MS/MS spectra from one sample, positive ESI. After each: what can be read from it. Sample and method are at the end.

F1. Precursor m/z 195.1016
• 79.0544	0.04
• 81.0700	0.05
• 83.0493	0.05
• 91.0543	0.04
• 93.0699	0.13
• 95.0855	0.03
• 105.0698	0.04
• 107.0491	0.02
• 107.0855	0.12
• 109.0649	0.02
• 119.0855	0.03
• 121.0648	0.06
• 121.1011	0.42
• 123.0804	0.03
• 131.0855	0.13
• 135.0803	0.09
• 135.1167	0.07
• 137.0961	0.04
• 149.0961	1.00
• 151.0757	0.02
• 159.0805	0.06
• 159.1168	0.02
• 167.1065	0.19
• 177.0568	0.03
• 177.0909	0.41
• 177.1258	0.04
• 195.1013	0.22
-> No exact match. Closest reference: Terrecyclic Acid, C=C1C(=O)CC2C3CCC(C(=O)O)C12CC3(C)C ([M+H]+ 249.1485), shifted by -54.0470 (-C4H6). So [M+H]+ of C11H14O3. The formula is firmer than the structure. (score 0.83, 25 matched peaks). Retention time: 6.4 min.
Peaks: 195.1013 = precursor; 177.0909 = C11H13O2+ (H2O lost); 167.1065 = C10H15O2+ (CO lost); 159.0805 = C11H11O+ (2 H2O lost); 151.0757 = C9H11O2+ (C2H4O lost); 149.0961 = C10H13O+ (CH2O2 lost); 135.0803 = C9H11O+ (C2H4O2 lost); 131.0855 = C10H11+ (CH2O2 + H2O lost); 123.0804 = C8H11O+ (C3H4O2 lost); 121.1011 = C9H13+ (C2H2O3 lost); 121.0648 = C8H9O+ (C3H6O2 lost); 119.0855 = C9H11+ (C2H4O3 lost); 109.0649 = C7H9O+ (C4H6O2 lost); 107.0855 = C8H11+ (C3H4O3 lost); 107.0491 = C7H7O+ (C4H8O2 lost); 105.0698 = C8H9+ (C3H6O3 lost); 95.0855 = C7H11+ (C4H4O3 lost); 93.0699 = C7H9+ (C4H6O3 lost); 91.0543 = C7H7+ (C4H8O3 lost); 81.0700 = C6H9+ (C5H6O3 lost); 79.0544 = C6H7+ (C5H8O3 lost)

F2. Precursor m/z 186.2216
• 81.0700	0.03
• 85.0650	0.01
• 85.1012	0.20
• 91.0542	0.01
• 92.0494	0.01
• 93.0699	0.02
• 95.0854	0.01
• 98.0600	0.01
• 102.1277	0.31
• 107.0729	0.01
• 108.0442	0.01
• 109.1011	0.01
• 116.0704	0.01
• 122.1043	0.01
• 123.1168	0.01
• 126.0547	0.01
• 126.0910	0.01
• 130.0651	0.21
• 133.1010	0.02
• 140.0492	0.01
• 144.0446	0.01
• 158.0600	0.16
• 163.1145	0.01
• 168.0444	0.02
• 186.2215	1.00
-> Ion formula C12H28N+; adduct and structure open. Likely class: Organonitrogen compounds. Estimated probability 0.99. Retention time: 6.2 min.
Peaks: 186.2215 = precursor; 102.1277 = C6H16N+ (C6H12 lost); 85.1012 = C6H13+ (C6H15N lost)

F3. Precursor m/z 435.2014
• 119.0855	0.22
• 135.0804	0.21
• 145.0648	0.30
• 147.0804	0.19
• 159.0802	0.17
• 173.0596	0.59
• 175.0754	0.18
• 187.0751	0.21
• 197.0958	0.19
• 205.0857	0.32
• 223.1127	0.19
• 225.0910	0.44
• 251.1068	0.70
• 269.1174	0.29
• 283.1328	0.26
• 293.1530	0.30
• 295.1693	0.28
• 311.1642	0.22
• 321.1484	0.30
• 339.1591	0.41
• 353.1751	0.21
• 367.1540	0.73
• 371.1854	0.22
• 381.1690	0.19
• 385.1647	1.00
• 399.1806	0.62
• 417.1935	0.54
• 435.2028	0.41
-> Ion C23H31O8+, likely [M+H]+ of C23H30O8; structure open. Estimated probability 0.87. Retention time: 6.2 min.
Peaks: 435.2028 = precursor; 399.1806 = C23H27O6+ (2 H2O lost); 385.1647 = C22H25O6+ (CH6O2 lost); 381.1690 = C23H25O5+ (3 H2O lost); 371.1854 = C22H27O5+ (CH2O2 + H2O lost); 367.1540 = C22H23O5+ (CH8O3 lost); 353.1751 = C22H25O4+ (CH6O4 lost); 339.1591 = C21H23O4+ (C2H8O4 lost); 321.1484 = C21H21O3+ (C2H10O5 lost); 311.1642 = C20H23O3+ (C3H8O5 lost); 295.1693 = C20H23O2+ (C3H8O6 lost); 293.1530 = C20H21O2+ (C3H10O6 lost); 283.1328 = C18H19O3+ (C5H12O5 lost); 269.1174 = C17H17O3+ (C6H14O5 lost); 225.0910 = C15H13O2+; 205.0857 = C12H13O3+; 197.0958 = C14H13O+; 187.0751 = C12H11O2+; 175.0754 = C11H11O2+; 173.0596 = C11H9O2+; 159.0802 = C11H11O+; 147.0804 = C10H11O+; 145.0648 = C10H9O+; 135.0804 = C9H11O+; 119.0855 = C9H11+

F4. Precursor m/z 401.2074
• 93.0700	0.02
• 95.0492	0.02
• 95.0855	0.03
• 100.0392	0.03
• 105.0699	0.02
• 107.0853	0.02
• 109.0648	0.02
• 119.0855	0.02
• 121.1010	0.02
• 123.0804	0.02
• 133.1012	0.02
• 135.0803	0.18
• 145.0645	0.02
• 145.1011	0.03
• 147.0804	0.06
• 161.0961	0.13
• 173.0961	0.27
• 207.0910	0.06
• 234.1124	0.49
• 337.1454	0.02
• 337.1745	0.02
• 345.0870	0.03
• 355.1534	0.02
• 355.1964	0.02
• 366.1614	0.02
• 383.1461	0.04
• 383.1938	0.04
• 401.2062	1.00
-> Tentative composition C22H29N2O5+. Estimated probability 0.61. Retention time: 6.3 min.
Peaks: 401.2062 = precursor; 355.1534 = C21H23O5+ (CH6N2 lost); 234.1124 = C13H16NO3+ (C9H13NO2 lost); 207.0910 = C14H11N2+ (C8H18O5 lost); 173.0961 = C12H13O+; 161.0961 = C11H13O+; 147.0804 = C10H11O+; 145.1011 = C11H13+; 135.0803 = C9H11O+; 133.1012 = C10H13+; 123.0804 = C8H11O+; 119.0855 = C9H11+; 109.0648 = C7H9O+; 107.0853 = C8H11+; 100.0392 = C4H6NO2+; 95.0855 = C7H11+

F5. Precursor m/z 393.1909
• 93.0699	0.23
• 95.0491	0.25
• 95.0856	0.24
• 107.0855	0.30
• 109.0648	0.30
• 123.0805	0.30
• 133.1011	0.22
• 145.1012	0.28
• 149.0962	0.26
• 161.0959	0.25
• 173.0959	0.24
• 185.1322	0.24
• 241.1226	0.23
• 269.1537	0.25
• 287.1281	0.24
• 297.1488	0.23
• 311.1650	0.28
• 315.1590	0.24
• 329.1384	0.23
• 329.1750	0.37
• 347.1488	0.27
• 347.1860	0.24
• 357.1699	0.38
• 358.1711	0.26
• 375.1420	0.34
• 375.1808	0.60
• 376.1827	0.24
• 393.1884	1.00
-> Ion C21H29O7+, likely [M+H]+ of C21H28O7; structure open. Estimated probability 0.87. Retention time: 6.4 min.
Peaks: 393.1884 = precursor; 375.1808 = C21H27O6+ (H2O lost); 357.1699 = C21H25O5+ (2 H2O lost); 347.1860 = C20H27O5+ (CH2O2 lost); 347.1488 = C19H23O6+ (C2H6O lost); 329.1750 = C20H25O4+ (CH2O2 + H2O lost); 329.1384 = C19H21O5+ (C2H8O2 lost); 315.1590 = C19H23O4+ (C2H6O3 lost); 311.1650 = C20H23O3+ (CH6O4 lost); 297.1488 = C19H21O3+ (C2H8O4 lost); 287.1281 = C17H19O4+ (C4H10O3 lost); 269.1537 = C18H21O2+ (C3H8O5 lost); 241.1226 = C16H17O2+ (C5H12O5 lost); 185.1322 = C14H17+; 173.0959 = C12H13O+; 161.0959 = C11H13O+; 149.0962 = C10H13O+; 145.1012 = C11H13+; 133.1011 = C10H13+; 123.0805 = C8H11O+; 109.0648 = C7H9O+; 107.0855 = C8H11+; 95.0856 = C7H11+; 95.0491 = C6H7O+; 93.0699 = C7H9+
Candidates for C21H28O7 [M+H]+, with the chance of each: Picrasin G, COC1=C(C)C2(O)CC(=O)OC3CC4C(C)CC(O)C(=O)C4(C)C(C1=O)C32C 0.06; Nothospondin, COC1=C(C)C2CC(=O)OC3CC4C(C)C(O)C(O)C(=O)C4(C)C(C1=O)C32C 0.04; other 0.90

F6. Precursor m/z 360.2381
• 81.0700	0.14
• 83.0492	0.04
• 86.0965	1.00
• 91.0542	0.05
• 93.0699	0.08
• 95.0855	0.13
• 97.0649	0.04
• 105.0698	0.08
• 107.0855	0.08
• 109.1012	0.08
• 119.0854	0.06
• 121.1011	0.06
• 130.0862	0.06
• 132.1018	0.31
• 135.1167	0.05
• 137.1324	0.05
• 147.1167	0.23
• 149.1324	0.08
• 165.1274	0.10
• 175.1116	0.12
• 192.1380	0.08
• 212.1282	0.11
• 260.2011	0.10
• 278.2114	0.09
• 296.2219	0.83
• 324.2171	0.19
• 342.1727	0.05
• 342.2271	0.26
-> Ion C18H34NO6+, likely [M+H]+ of C18H33NO6; structure open. Likely class: Carboxylic acids and derivatives. Estimated probability 0.99. Retention time: 6.9 min.
Peaks: 342.2271 = C18H32NO5+ (H2O lost); 324.2171 = C18H30NO4+ (2 H2O lost); 296.2219 = C17H30NO3+ (CH2O2 + H2O lost); 278.2114 = C17H28NO2+ (CH6O4 lost); 260.2011 = C17H26NO+ (CH8O5 lost); 212.1282 = C11H18NO3+ (C7H16O3 lost); 192.1380 = C12H18NO+ (C6H16O5 lost); 175.1116 = C12H15O+ (C6H19NO5 lost); 165.1274 = C11H17O+ (C7H17NO5 lost); 149.1324 = C11H17+; 147.1167 = C11H15+; 137.1324 = C10H17+; 135.1167 = C10H15+; 132.1018 = C6H14NO2+; 130.0862 = C6H12NO2+; 121.1011 = C9H13+; 119.0854 = C9H11+; 109.1012 = C8H13+; 107.0855 = C8H11+; 105.0698 = C8H9+; 97.0649 = C6H9O+; 95.0855 = C7H11+; 93.0699 = C7H9+; 91.0542 = C7H7+; 86.0965 = C5H12N+; 83.0492 = C5H7O+; 81.0700 = C6H9+

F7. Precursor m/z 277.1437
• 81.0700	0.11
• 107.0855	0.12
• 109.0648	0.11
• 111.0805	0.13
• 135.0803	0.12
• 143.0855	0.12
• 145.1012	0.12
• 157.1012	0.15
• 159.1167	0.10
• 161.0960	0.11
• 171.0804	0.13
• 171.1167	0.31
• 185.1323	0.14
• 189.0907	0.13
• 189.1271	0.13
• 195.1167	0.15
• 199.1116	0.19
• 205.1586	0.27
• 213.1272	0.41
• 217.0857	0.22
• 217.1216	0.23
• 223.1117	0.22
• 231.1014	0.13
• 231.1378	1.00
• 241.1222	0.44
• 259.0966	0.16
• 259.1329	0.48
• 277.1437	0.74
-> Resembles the [M+H]+ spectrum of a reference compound (CC(C(=O)O)=C1CCC2(C)CCC(=O)C(C)C2C1=O, m/z 265.1434); the precursor differs by +C. Formula C16H20O4, [M+H]+. Treat the relationship as a lead only. Retention time: 6.6 min.
Peaks: 277.1437 = precursor; 259.1329 = C16H19O3+ (H2O lost); 241.1222 = C16H17O2+ (2 H2O lost); 231.1378 = C15H19O2+ (CH2O2 lost); 217.1216 = C14H17O2+ (C2H4O2 lost); 213.1272 = C15H17O+ (CH2O2 + H2O lost); 195.1167 = C15H15+ (CH6O4 lost); 189.1271 = C13H17O+ (C3H4O3 lost); 189.0907 = C12H13O2+ (C4H8O2 lost); 185.1323 = C14H17+ (C2H4O4 lost); 171.1167 = C13H15+ (C3H6O4 lost); 171.0804 = C12H11O+ (C4H10O3 lost); 161.0960 = C11H13O+ (C5H8O3 lost); 159.1167 = C12H15+ (C4H6O4 lost); 157.1012 = C12H13+ (C4H8O4 lost); 145.1012 = C11H13+ (C5H8O4 lost); 143.0855 = C11H11+ (C5H10O4 lost); 135.0803 = C9H11O+ (C7H10O3 lost); 111.0805 = C7H11O+ (C9H10O3 lost); 109.0648 = C7H9O+ (C9H12O3 lost); 107.0855 = C8H11+ (C8H10O4 lost); 81.0700 = C6H9+ (C10H12O4 lost)

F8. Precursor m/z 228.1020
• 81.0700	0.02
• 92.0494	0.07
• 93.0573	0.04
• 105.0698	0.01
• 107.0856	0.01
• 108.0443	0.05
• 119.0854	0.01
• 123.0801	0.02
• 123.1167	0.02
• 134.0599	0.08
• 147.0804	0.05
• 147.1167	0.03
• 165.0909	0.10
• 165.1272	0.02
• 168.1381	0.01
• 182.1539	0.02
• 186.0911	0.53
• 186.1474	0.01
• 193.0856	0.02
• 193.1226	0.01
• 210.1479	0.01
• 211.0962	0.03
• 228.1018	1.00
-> Ion formula C14H14NO2+; adduct and structure open. Estimated probability 0.99. Retention time: 6.2 min.
Peaks: 228.1018 = precursor; 186.0911 = C12H12NO+ (C2H2O lost); 147.0804 = C10H11O+ (C4H3NO lost); 134.0599 = C8H8NO+ (C6H6O lost); 108.0443 = C6H6NO+ (C8H8O lost); 92.0494 = C6H6N+ (C8H8O2 lost)

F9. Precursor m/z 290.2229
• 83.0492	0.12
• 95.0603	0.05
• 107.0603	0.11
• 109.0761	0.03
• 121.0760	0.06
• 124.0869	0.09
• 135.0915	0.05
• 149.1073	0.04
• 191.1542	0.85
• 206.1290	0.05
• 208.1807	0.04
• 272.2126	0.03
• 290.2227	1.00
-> Best formula C17H27N3O as [M+H]+; not identified further. Retention time: 6.5 min.
Peaks: 290.2227 = precursor; 208.1807 = C12H22N3+ (C5H6O lost); 206.1290 = C11H16N3O+ (C6H12 lost); 191.1542 = C12H19N2+ (C5H9NO lost); 149.1073 = C9H13N2+ (C8H15NO lost); 135.0915 = C8H11N2+ (C9H17NO lost); 124.0869 = C6H10N3+ (C11H18O lost); 121.0760 = C7H9N2+ (C10H19NO lost); 107.0603 = C6H7N2+ (C11H21NO lost); 95.0603 = C5H7N2+ (C12H21NO lost); 83.0492 = C5H7O+

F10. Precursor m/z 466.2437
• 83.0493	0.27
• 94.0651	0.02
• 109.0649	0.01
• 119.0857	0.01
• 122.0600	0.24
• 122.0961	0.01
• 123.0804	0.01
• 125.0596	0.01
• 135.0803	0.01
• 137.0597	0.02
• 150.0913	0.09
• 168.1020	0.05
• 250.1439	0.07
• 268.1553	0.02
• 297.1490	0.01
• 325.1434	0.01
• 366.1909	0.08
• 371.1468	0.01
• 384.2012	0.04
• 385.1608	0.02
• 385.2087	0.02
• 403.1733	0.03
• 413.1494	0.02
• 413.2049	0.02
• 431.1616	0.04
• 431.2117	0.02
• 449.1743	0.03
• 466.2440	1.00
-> Ion formula C24H36NO8+; adduct and structure open. Estimated probability 0.92. Retention time: 6.5 min.
Peaks: 466.2440 = precursor; 384.2012 = C19H30NO7+ (C5H6O lost); 366.1909 = C19H28NO6+ (C5H8O2 lost); 250.1439 = C14H20NO3+; 168.1020 = C9H14NO2+; 150.0913 = C9H12NO+; 137.0597 = C8H9O2+; 135.0803 = C9H11O+; 125.0596 = C7H9O2+; 123.0804 = C8H11O+; 122.0961 = C8H12N+; 122.0600 = C7H8NO+; 119.0857 = C9H11+; 109.0649 = C7H9O+; 94.0651 = C6H8N+; 83.0493 = C5H7O+

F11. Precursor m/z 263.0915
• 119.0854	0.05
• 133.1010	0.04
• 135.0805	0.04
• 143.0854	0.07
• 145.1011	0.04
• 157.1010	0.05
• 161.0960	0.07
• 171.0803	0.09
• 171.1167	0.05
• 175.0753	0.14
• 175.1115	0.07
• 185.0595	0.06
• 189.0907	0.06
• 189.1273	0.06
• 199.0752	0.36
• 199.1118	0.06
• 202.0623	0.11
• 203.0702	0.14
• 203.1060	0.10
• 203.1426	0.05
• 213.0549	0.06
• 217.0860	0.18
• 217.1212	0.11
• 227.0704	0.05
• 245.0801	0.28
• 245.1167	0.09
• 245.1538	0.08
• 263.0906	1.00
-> Ion formula C14H15O5+; adduct and structure open. Estimated probability 1.00. Retention time: 7.0 min.
Peaks: 263.0906 = precursor; 245.0801 = C14H13O4+ (H2O lost); 227.0704 = C14H11O3+ (2 H2O lost); 217.0860 = C13H13O3+ (CH2O2 lost); 213.0549 = C13H9O3+ (CH6O2 lost); 203.0702 = C12H11O3+ (C2H4O2 lost); 202.0623 = C12H10O3+•; 199.0752 = C13H11O2+ (CH2O2 + H2O lost); 189.0907 = C12H13O2+ (C2H2O3 lost); 185.0595 = C12H9O2+ (C2H6O3 lost); 175.1115 = C12H15O+ (C2O4 lost); 175.0753 = C11H11O2+ (C3H4O3 lost); 171.0803 = C12H11O+ (C2H4O4 lost); 161.0960 = C11H13O+ (C3H2O4 lost); 157.1010 = C12H13+ (C2H2O5 lost); 145.1011 = C11H13+ (C3H2O5 lost); 143.0854 = C11H11+ (C3H4O5 lost); 135.0805 = C9H11O+ (C5H4O4 lost); 133.1010 = C10H13+ (C4H2O5 lost); 119.0854 = C9H11+ (C5H4O5 lost)

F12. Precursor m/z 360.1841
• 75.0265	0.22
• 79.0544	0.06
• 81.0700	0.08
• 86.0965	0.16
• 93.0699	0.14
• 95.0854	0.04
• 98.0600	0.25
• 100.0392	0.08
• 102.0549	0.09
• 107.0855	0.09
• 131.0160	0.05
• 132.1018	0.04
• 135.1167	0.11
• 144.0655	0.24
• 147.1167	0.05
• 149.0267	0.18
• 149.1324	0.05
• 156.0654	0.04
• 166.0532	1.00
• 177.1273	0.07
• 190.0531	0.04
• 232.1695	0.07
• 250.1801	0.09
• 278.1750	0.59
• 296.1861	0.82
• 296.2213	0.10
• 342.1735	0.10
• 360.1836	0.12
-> Ion formula C17H30NO5S+; adduct and structure open. Likely class: Carboxylic acids and derivatives. Estimated probability 0.93. Retention time: 6.7 min.
Peaks: 360.1836 = precursor; 342.1735 = C17H28NO4S+ (H2O lost); 296.2213 = C17H30NO3+ (O2S lost); 296.1861 = C16H26NO4+ (CH4OS lost); 278.1750 = C16H24NO3+ (CH6O2S lost); 250.1801 = C15H24NO2+ (C2H6O3S lost); 232.1695 = C15H22NO+ (C2H8O4S lost); 190.0531 = C7H12NO3S+ (C10H18O2 lost); 177.1273 = C12H17O+ (C5H13NO4S lost); 166.0532 = C5H12NO3S+ (C12H18O2 lost); 149.1324 = C11H17+; 149.0267 = C5H9O3S+; 147.1167 = C11H15+; 144.0655 = C6H10NO3+; 135.1167 = C10H15+; 132.1018 = C6H14NO2+; 131.0160 = C5H7O2S+; 107.0855 = C8H11+; 102.0549 = C4H8NO2+; 100.0392 = C4H6NO2+; 98.0600 = C5H8NO+; 95.0854 = C7H11+; 93.0699 = C7H9+; 86.0965 = C5H12N+; 81.0700 = C6H9+; 79.0544 = C6H7+; 75.0265 = C3H7S+
Candidates for C17H29NO5S [M+H]+, with the chance of each: CCC=CCC1C(O)CCC1CC(=O)NC(CCS(C)=O)C(=O)O (in silico) 0.13; other 0.87

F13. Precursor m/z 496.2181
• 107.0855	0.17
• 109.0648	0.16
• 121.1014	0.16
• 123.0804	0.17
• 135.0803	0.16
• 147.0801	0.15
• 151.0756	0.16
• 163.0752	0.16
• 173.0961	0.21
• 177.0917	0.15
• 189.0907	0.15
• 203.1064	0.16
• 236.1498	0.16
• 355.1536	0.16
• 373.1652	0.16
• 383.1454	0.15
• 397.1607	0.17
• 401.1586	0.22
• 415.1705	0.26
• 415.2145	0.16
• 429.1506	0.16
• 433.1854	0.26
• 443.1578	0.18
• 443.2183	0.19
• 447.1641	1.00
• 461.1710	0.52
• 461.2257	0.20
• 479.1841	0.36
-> Ion C24H34NO10+, likely [M+NH4]+ of C24H30O10; structure open. Estimated probability 0.96. Retention time: 6.4 min.
Peaks: 447.1641 = C23H27O9+ (CH7NO lost); 433.1854 = C23H29O8+ (CH5NO2 lost); 401.1586 = C22H25O7+ (C2H9NO3 lost); 373.1652 = C21H25O6+ (C3H9NO4 lost); 355.1536 = C21H23O5+ (C3H11NO5 lost); 236.1498 = C10H22NO5+; 203.1064 = C13H15O2+; 189.0907 = C12H13O2+; 177.0917 = C11H13O2+; 173.0961 = C12H13O+; 163.0752 = C10H11O2+; 151.0756 = C9H11O2+; 147.0801 = C10H11O+; 135.0803 = C9H11O+; 123.0804 = C8H11O+; 121.1014 = C9H13+; 109.0648 = C7H9O+; 107.0855 = C8H11+

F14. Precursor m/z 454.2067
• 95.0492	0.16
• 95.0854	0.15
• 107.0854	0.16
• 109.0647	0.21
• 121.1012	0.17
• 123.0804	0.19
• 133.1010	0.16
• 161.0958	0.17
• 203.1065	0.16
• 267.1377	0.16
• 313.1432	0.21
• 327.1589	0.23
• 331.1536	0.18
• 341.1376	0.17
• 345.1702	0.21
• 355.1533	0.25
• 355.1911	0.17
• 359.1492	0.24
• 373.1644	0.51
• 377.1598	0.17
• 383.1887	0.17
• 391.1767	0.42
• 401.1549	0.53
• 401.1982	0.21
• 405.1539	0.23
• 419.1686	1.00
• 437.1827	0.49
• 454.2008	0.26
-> Ion C22H32NO9+, likely [M+NH4]+ of C22H28O9; structure open. Estimated probability 0.95. Retention time: 6.1 min.
Peaks: 419.1686 = C22H27O8+ (H2O + NH3 lost); 405.1539 = C21H25O8+ (CH7NO lost); 377.1598 = C20H25O7+ (C2H7NO2 lost); 373.1644 = C21H25O6+ (CH7NO3 lost); 359.1492 = C20H23O6+ (C2H9NO3 lost); 355.1533 = C21H23O5+ (CH9NO4 lost); 345.1702 = C20H25O5+ (C2H7NO4 lost); 341.1376 = C20H21O5+ (C2H11NO4 lost); 331.1536 = C19H23O5+ (C3H9NO4 lost); 327.1589 = C20H23O4+ (C2H9NO5 lost); 313.1432 = C19H21O4+ (C3H11NO5 lost); 203.1065 = C13H15O2+; 161.0958 = C11H13O+; 133.1010 = C10H13+; 123.0804 = C8H11O+; 121.1012 = C9H13+; 109.0647 = C7H9O+; 107.0854 = C8H11+; 95.0854 = C7H11+; 95.0492 = C6H7O+

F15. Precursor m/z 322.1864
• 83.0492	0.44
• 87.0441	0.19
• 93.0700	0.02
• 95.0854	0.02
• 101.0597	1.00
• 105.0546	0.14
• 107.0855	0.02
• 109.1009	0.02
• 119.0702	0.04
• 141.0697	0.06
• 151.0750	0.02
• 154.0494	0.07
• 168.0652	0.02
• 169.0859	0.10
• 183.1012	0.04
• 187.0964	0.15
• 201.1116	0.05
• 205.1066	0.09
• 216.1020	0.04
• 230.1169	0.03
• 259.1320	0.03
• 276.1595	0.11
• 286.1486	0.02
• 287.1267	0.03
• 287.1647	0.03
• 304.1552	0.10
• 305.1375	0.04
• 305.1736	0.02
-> Ion C14H28NO7+, likely [M+NH4]+ of C14H24O7; structure open. Estimated probability 0.95. Retention time: 6.6 min.
Peaks: 205.1066 = C9H17O5+ (C5H11NO2 lost); 201.1116 = C10H17O4+ (C4H11NO3 lost); 187.0964 = C9H15O4+ (C5H13NO3 lost); 169.0859 = C9H13O3+ (C5H15NO4 lost); 154.0494 = C7H8NO3+ (C7H20O4 lost); 141.0697 = C11H9+ (C3H19NO7 lost); 119.0702 = C5H11O3+; 105.0546 = C4H9O3+; 101.0597 = C5H9O2+; 87.0441 = C4H7O2+; 83.0492 = C5H7O+

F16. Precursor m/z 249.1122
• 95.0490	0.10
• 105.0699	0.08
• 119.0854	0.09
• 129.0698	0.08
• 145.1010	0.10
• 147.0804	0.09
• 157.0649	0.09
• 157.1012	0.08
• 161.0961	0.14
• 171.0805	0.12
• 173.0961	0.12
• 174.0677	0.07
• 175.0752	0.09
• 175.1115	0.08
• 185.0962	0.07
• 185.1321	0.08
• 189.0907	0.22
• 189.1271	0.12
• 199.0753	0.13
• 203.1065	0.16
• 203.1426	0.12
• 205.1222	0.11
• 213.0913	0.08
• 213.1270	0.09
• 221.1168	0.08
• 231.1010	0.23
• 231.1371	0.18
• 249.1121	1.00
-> Ion formula C14H17O4+; adduct and structure open. Estimated probability 0.99. Retention time: 6.4 min.
Peaks: 249.1121 = precursor; 231.1010 = C14H15O3+ (H2O lost); 221.1168 = C13H17O3+ (CO lost); 213.0913 = C14H13O2+ (2 H2O lost); 205.1222 = C13H17O2+ (CO2 lost); 203.1065 = C13H15O2+ (CH2O2 lost); 199.0753 = C13H11O2+ (CH6O2 lost); 189.0907 = C12H13O2+ (C2H4O2 lost); 185.0962 = C13H13O+ (CH2O2 + H2O lost); 175.1115 = C12H15O+ (C2H2O3 lost); 175.0752 = C11H11O2+ (C3H6O2 lost); 174.0677 = C11H10O2+•; 173.0961 = C12H13O+ (C2H4O3 lost); 171.0805 = C12H11O+ (C2H6O3 lost); 161.0961 = C11H13O+ (C3H4O3 lost); 157.1012 = C12H13+ (C2H4O4 lost); 157.0649 = C11H9O+ (C3H8O3 lost); 147.0804 = C10H11O+ (C4H6O3 lost); 145.1010 = C11H13+ (C3H4O4 lost); 129.0698 = C10H9+ (C4H8O4 lost); 119.0854 = C9H11+ (C5H6O4 lost); 105.0699 = C8H9+ (C6H8O4 lost); 95.0490 = C6H7O+ (C8H10O3 lost)

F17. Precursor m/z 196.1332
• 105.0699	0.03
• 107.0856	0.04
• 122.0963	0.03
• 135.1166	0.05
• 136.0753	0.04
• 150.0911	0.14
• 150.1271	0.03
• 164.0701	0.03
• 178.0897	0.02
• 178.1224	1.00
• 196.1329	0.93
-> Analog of Dimetofrine (CNCC(O)c1cc(OC)c(O)c(OC)c1); mass difference -31.9898, -O2. That gives C11H17NO2 ([M+H]+). The formula is firmer than the structure. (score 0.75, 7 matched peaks). Retention time: 6.1 min.
Peaks: 196.1329 = precursor; 178.1224 = C11H16NO+ (H2O lost); 150.0911 = C9H12NO+ (C2H6O lost); 136.0753 = C8H10NO+ (C3H8O lost); 105.0699 = C8H9+ (C3H9NO2 lost)

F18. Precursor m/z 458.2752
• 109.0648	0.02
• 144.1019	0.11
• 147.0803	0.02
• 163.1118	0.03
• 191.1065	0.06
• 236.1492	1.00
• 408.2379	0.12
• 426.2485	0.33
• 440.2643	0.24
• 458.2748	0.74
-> Ion formula C23H40NO8+; adduct and structure open. Estimated probability 0.94. Retention time: 6.5 min.
Peaks: 458.2748 = precursor; 440.2643 = C23H38NO7+ (H2O lost); 426.2485 = C22H36NO7+ (CH4O lost); 408.2379 = C22H34NO6+ (CH6O2 lost); 236.1492 = C10H22NO5+; 191.1065 = C12H15O2+; 144.1019 = C7H14NO2+

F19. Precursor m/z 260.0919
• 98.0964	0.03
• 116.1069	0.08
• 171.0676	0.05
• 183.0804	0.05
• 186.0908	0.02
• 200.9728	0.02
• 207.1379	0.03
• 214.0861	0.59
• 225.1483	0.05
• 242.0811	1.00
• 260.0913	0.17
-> Ion C14H14NO4+, likely [M+H]+ of C14H13NO4; structure open. Estimated probability 0.97. Retention time: 6.1 min.
Peaks: 260.0913 = precursor; 242.0811 = C14H12NO3+ (H2O lost); 214.0861 = C13H12NO2+ (CH2O2 lost); 183.0804 = C13H11O+ (CH3NO3 lost)

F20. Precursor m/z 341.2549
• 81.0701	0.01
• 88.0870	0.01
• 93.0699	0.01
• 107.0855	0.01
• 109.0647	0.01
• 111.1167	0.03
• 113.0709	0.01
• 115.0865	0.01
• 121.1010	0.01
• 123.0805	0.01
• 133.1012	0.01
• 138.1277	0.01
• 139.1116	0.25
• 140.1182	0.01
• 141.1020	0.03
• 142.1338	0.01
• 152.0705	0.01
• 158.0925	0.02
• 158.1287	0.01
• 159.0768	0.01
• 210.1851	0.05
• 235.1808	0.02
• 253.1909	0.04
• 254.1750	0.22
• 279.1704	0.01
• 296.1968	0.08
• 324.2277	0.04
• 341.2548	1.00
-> Ion C17H33N4O3+, likely [M+H]+ of C17H32N4O3; structure open. Estimated probability 0.83. Retention time: 6.4 min.
Peaks: 341.2548 = precursor; 324.2277 = C17H30N3O3+ (NH3 lost); 296.1968 = C15H26N3O3+ (C2H7N lost); 254.1750 = C14H24NO3+ (C3H9N3 lost); 253.1909 = C14H25N2O2+ (C3H8N2O lost); 235.1808 = C14H23N2O+ (C3H10N2O2 lost); 210.1851 = C13H24NO+ (C4H9N3O2 lost); 158.1287 = C7H16N3O+ (C10H17NO2 lost); 158.0925 = C6H12N3O2+ (C11H21NO lost); 142.1338 = C7H16N3+ (C10H17NO3 lost); 141.1020 = C7H13N2O+; 139.1116 = C9H15O+; 133.1012 = C10H13+; 121.1010 = C9H13+; 115.0865 = C5H11N2O+; 111.1167 = C8H15+; 81.0701 = C6H9+

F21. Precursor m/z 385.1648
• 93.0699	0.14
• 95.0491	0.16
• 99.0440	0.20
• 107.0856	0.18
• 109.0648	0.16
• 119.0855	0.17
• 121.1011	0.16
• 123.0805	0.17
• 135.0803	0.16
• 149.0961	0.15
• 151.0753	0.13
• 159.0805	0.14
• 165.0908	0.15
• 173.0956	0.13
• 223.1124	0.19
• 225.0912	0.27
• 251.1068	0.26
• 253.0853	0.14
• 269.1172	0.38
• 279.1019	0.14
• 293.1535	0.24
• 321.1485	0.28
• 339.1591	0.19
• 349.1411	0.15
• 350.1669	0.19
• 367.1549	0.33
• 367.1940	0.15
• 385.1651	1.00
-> Ion formula C22H25O6+; adduct and structure open. Estimated probability 0.98. Retention time: 6.8 min.
Peaks: 385.1651 = precursor; 367.1549 = C22H23O5+ (H2O lost); 339.1591 = C21H23O4+ (CH2O2 lost); 321.1485 = C21H21O3+ (CH2O2 + H2O lost); 293.1535 = C20H21O2+ (C2H4O4 lost); 279.1019 = C18H15O3+ (C4H10O3 lost); 269.1172 = C17H17O3+ (C5H8O3 lost); 253.0853 = C16H13O3+ (C6H12O3 lost); 251.1068 = C17H15O2+ (C5H10O4 lost); 225.0912 = C15H13O2+ (C7H12O4 lost); 223.1124 = C16H15O+ (C6H10O5 lost); 173.0956 = C12H13O+; 165.0908 = C10H13O2+; 159.0805 = C11H11O+; 151.0753 = C9H11O2+; 149.0961 = C10H13O+; 135.0803 = C9H11O+; 123.0805 = C8H11O+; 121.1011 = C9H13+; 119.0855 = C9H11+; 109.0648 = C7H9O+; 107.0856 = C8H11+; 99.0440 = C5H7O2+; 95.0491 = C6H7O+; 93.0699 = C7H9+

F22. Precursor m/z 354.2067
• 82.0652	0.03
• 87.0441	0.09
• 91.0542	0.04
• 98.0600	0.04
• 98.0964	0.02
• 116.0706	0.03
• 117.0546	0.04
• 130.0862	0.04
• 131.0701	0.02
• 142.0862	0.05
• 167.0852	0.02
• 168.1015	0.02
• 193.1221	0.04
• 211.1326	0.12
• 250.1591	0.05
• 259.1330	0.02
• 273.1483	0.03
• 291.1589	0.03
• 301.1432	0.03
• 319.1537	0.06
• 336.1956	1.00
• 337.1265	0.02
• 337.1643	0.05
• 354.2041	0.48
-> Ion formula C22H28NO3+; adduct and structure open. Likely class: Benzene and substituted derivatives. Estimated probability 1.00. Retention time: 6.2 min.
Peaks: 354.2041 = precursor; 336.1956 = C22H26NO2+ (H2O lost); 250.1591 = C18H20N+ (C4H8O3 lost); 211.1326 = C12H19O3+ (C10H9N lost); 142.0862 = C7H12NO2+; 117.0546 = C5H9O3+; 87.0441 = C4H7O2+

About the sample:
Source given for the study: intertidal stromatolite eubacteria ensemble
MS platform: Q Exactive
Study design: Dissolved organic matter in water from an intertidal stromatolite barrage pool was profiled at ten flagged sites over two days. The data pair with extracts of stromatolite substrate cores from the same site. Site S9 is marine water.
Setting: stromatolite barrage pool
Method: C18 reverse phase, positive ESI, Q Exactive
Material: pool water (dissolved organic matter)
Site: S2
Title: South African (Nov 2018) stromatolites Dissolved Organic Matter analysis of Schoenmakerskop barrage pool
